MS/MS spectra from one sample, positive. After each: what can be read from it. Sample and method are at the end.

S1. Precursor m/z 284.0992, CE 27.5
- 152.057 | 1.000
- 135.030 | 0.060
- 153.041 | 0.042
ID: Likely formula C10H13N5O5 ([M+H]+, ion C10H14N5O5+). Class: Purine nucleosides.
Ranked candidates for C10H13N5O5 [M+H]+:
Guanosine, Nc1nc2c(ncn2C2OC(CO)C(O)C2O)c(=O)[nH]1 (0.43)
something else (0.57)

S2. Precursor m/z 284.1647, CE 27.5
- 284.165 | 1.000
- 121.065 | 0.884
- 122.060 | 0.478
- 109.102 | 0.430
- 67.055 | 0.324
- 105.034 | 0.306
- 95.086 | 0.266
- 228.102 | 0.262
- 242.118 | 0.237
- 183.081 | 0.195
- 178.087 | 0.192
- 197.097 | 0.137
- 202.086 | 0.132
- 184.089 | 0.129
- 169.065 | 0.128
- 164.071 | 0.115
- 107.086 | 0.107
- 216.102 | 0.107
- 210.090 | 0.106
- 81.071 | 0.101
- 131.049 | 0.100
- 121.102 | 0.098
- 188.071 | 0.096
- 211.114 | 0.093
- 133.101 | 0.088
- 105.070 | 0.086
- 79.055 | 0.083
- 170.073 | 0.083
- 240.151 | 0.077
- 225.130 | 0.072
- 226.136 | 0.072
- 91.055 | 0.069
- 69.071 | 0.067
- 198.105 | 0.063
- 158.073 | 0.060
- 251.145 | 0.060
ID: Ion formula C18H22NO2+; adduct and structure open.

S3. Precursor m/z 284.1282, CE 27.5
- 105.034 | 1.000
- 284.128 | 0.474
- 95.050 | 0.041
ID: Main product ions: 105.034 C7H5O+, 95.050 C6H7O+. Ion formula C17H18NO3+; adduct and structure open.

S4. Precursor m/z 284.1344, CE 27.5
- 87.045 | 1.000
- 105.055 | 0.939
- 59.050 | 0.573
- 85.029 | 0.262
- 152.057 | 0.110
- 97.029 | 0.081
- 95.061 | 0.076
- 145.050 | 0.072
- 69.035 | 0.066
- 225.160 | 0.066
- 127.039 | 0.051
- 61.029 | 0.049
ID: Likely formula C10H18O8 ([M+NH4]+, ion C10H22NO8+).

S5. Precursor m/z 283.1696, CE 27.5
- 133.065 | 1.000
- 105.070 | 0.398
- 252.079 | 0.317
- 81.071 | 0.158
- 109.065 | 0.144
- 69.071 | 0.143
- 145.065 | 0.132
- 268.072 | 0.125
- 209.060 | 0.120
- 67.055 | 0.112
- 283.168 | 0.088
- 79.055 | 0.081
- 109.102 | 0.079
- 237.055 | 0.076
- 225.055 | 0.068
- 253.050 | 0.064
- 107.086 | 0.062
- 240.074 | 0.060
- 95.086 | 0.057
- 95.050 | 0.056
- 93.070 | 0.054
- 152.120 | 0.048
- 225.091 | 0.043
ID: Ion formula C19H23O2+; adduct and structure open.

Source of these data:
Organism listed for the study: Zanthoxylum armatum
Acquired on: Q Exactive
Project: Reference metabolome of Zanthoxylum armatum, several tissues, redundant spectra removed
